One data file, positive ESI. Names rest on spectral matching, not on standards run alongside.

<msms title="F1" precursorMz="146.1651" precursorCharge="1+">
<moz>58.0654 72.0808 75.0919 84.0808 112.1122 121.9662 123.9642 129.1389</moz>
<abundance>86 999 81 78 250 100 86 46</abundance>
<assignment>"C3H8N+ loss of C4H12N2" "C4H10N+ loss of C3H10N2" "C3H11N2+ loss of C4H9N" "" "" "" "" "C7H17N2+ loss of NH3"</assignment>
</msms>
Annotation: [M+H]+, C7H19N3, NCCCCNCCCN, spermidine [level 2]. Class: Organic nitrogen compounds / Organonitrogen compounds. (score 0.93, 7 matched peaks). Eluted at 10.8 min.

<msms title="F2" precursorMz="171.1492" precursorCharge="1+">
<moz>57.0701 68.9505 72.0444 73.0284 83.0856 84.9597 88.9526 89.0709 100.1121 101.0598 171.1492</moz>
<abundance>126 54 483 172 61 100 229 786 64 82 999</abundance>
<assignment>"C4H9+" "" "C3H6NO+ loss of C6H13N" "" "C6H11+ loss of C3H8N2O" "" "" "C3H9N2O+ loss of C6H10" "C6H14N+ loss of C3H5NO" "" "precursor"</assignment>
</msms>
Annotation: Ion C9H19N2O+, likely [M+H]+ of C9H18N2O; structure open. Eluted at 11.2 min.
Possible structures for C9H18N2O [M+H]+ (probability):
- 0.35 3-Cyclohexyl-1,1-dimethylurea, CN(C)C(=O)NC1CCCCC1
- 0.65 none of these

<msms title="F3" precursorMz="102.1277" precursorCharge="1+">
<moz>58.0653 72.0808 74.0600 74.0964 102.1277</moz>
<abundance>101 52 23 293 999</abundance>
<assignment>"C3H8N+ loss of C3H8" "C4H10N+ loss of C2H6" "" "C4H12N+ loss of C2H4" "precursor"</assignment>
</msms>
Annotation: Ion C6H16N+, likely [M+H]+ of C6H15N; structure open. Likely class: Organonitrogen compounds. Eluted at 11.0 min.
Possible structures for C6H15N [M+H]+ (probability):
- 0.45 Triethylamine, CCN(CC)CC
- 0.55 none of these

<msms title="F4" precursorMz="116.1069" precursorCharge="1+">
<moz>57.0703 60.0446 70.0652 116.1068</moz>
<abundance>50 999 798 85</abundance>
<assignment>"C4H9+ loss of C2H5NO" "C2H6NO+ loss of C4H8" "C4H8N+ loss of C2H6O" "precursor"</assignment>
</msms>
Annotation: The ion is C6H14NO+. Eluted at 11.0 min.

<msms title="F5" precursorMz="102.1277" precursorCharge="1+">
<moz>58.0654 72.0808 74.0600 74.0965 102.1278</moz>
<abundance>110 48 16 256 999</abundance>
<assignment>"C3H8N+ loss of C3H8" "C4H10N+ loss of C2H6" "" "C4H12N+ loss of C2H4" "precursor"</assignment>
</msms>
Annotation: The ion is C6H16N+. Likely class: Organonitrogen compounds. Eluted at 10.9 min.

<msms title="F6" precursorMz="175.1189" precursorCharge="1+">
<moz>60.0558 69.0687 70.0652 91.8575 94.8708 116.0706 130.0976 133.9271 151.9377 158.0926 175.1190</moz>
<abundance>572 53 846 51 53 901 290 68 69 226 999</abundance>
<assignment>"" "" "C4H8N+" "" "" "C5H10NO2+ loss of CH5N3" "C5H12N3O+ loss of CH3NO" "" "" "C6H12N3O2+ loss of NH3" "precursor"</assignment>
</msms>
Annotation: Neutral formula C6H14N4O2 ([M+H]+); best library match Arginine, SMILES N=C(N)NCCCC(N)C(=O)O. Belongs to Organic acids and derivatives / Carboxylic acids and derivatives. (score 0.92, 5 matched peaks). Eluted at 10.7 min.

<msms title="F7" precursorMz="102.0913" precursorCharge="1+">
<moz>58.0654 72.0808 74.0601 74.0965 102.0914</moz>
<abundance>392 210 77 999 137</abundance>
<assignment>"C3H8N+ loss of C2H4O" "C4H10N+ loss of CH2O" "C3H8NO+ loss of C2H4" "C4H12N+ loss of CO" "precursor"</assignment>
</msms>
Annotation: The ion is C5H12NO+. Eluted at 11.1 min.

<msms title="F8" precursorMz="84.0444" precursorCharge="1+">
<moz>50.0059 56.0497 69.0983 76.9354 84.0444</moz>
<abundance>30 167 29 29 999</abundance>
<assignment>"" "C3H6N+ loss of CO" "" "" "precursor"</assignment>
</msms>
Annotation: Ion C4H6NO+, likely [M+H]+ of C4H5NO; structure open. Eluted at 11.1 min.
Possible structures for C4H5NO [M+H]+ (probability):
- 0.07 allyl isocyanate, C=CCN=C=O
- 0.05 3-methylideneazetidin-2-one, C=C1CNC1=O
- 0.03 3-ethenylaziridin-2-one, C=CC1NC1=O
- 0.85 none of these

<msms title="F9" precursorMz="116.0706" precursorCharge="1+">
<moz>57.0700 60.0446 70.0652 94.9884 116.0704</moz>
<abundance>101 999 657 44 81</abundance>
<assignment>"C4H9+ loss of CHNO2" "C2H6NO+ loss of C3H4O" "C4H8N+ loss of CH2O2" "" "precursor"</assignment>
</msms>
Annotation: Ion C5H10NO2+, likely [M+H]+ of C5H9NO2; structure open. Eluted at 10.8 min.
Possible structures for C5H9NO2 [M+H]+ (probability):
- 0.14 2-(azetidin-1-yl)acetic acid, O=C(O)CN1CCC1
- 0.05 Proline, O=C(O)C1CCCN1
- 0.03 Allylglycine, C=CCC(N)C(=O)O
- 0.78 none of these

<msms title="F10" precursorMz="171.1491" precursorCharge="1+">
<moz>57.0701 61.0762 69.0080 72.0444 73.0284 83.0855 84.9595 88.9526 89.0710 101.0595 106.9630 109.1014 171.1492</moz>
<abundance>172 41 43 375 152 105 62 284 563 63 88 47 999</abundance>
<assignment>"C4H9+" "C2H9N2+" "" "C3H6NO+ loss of C6H13N" "" "C6H11+ loss of C3H8N2O" "" "" "C3H9N2O+ loss of C6H10" "" "" "C8H13+ loss of CH6N2O" "precursor"</assignment>
</msms>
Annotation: Ion C9H19N2O+, likely [M+H]+ of C9H18N2O; structure open. Eluted at 10.9 min.
Possible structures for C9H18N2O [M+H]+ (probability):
- 0.35 3-Cyclohexyl-1,1-dimethylurea, CN(C)C(=O)NC1CCCCC1
- 0.65 none of these

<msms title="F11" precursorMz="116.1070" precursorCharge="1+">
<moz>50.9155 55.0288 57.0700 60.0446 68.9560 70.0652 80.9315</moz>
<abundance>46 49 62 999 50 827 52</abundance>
<assignment>"" "" "C4H9+ loss of C2H5NO" "C2H6NO+ loss of C4H8" "" "C4H8N+ loss of C2H6O" ""</assignment>
</msms>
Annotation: The ion is C6H14NO+. Eluted at 10.8 min.

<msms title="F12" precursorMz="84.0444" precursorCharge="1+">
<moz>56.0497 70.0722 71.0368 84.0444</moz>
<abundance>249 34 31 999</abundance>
<assignment>"C3H6N+ loss of CO" "" "" "precursor"</assignment>
</msms>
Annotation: Ion C4H6NO+, likely [M+H]+ of C4H5NO; structure open. Eluted at 11.3 min.
Possible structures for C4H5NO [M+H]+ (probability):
- 0.06 allyl isocyanate, C=CCN=C=O
- 0.04 3-methylideneazetidin-2-one, C=C1CNC1=O
- 0.90 none of these

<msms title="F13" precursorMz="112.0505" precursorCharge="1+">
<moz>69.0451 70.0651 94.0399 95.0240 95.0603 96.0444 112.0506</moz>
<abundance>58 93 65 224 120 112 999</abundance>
<assignment>"C3H5N2+ loss of HNCO" "" "C4H4N3+ loss of H2O" "C4H3N2O+ loss of NH3" "" "" "precursor"</assignment>
</msms>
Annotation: Ion C4H6N3O+, likely [M+H]+ of C4H5N3O; structure open. Likely class: Diazines. Eluted at 11.1 min.
Possible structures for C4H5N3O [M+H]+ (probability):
- 0.19 Cytosine, N=c1ccnc(O)[nH]1
- 0.05 Isocytosine, Nc1nc(=O)cc[nH]1
- 0.03 4-methanimidoyl-1,3-dihydroimidazol-2-one, N=Cc1c[nH]c(=O)[nH]1
- 0.73 none of these

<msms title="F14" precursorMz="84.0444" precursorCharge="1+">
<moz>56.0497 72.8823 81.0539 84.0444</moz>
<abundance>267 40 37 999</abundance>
<assignment>"C3H6N+ loss of CO" "" "" "precursor"</assignment>
</msms>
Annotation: Ion C4H6NO+, likely [M+H]+ of C4H5NO; structure open. Eluted at 10.8 min.
Possible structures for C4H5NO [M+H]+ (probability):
- 0.06 allyl isocyanate, C=CCN=C=O
- 0.04 3-methylideneazetidin-2-one, C=C1CNC1=O
- 0.90 none of these

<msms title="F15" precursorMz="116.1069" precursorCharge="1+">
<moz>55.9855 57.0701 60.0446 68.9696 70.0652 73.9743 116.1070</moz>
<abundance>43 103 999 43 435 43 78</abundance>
<assignment>"" "C4H9+ loss of C2H5NO" "C2H6NO+ loss of C4H8" "" "C4H8N+ loss of C2H6O" "" "precursor"</assignment>
</msms>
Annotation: The ion is C6H14NO+. Likely class: Carboxylic acids and derivatives. Eluted at 11.3 min.

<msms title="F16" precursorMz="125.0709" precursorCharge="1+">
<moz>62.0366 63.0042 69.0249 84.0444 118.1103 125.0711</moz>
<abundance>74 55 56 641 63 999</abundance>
<assignment>"" "" "" "C4H6NO+ loss of C2H3N" "" "precursor"</assignment>
</msms>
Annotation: The ion is C6H9N2O+. Eluted at 10.7 min.

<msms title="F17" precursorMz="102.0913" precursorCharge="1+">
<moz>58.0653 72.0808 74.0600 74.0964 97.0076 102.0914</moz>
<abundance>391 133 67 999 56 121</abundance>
<assignment>"C3H8N+ loss of C2H4O" "C4H10N+ loss of CH2O" "C3H8NO+ loss of C2H4" "C4H12N+ loss of CO" "" "precursor"</assignment>
</msms>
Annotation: The ion is C5H12NO+. Eluted at 11.2 min.

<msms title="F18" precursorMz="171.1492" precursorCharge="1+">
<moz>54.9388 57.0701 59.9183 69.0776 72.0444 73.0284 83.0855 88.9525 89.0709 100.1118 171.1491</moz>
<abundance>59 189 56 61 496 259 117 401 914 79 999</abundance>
<assignment>"" "C4H9+" "" "" "C3H6NO+ loss of C6H13N" "" "C6H11+ loss of C3H8N2O" "" "C3H9N2O+ loss of C6H10" "C6H14N+ loss of C3H5NO" "precursor"</assignment>
</msms>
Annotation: Ion C9H19N2O+, likely [M+H]+ of C9H18N2O; structure open. Eluted at 10.7 min.
Possible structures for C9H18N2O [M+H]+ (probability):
- 0.35 3-Cyclohexyl-1,1-dimethylurea, CN(C)C(=O)NC1CCCCC1
- 0.65 none of these

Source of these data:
Source: Komagataella phaffii
Acquired on: Q Exactive HF
Study design: Untargeted HILIC LC-MS/MS metabolomics of the yeast Komagataella phaffii, acquired in positive ion mode on a Q Exactive HF. The dataset holds a single run and supports no comparison between groups.
Run details: method: HILIC BEH Amide, positive mode, Q Exactive HF, ddMS2
Study: Komagataella phaffii metabolites BEH Amide 10mM HCOONH4 17min
Tags: yeast, HILIC, metabolites
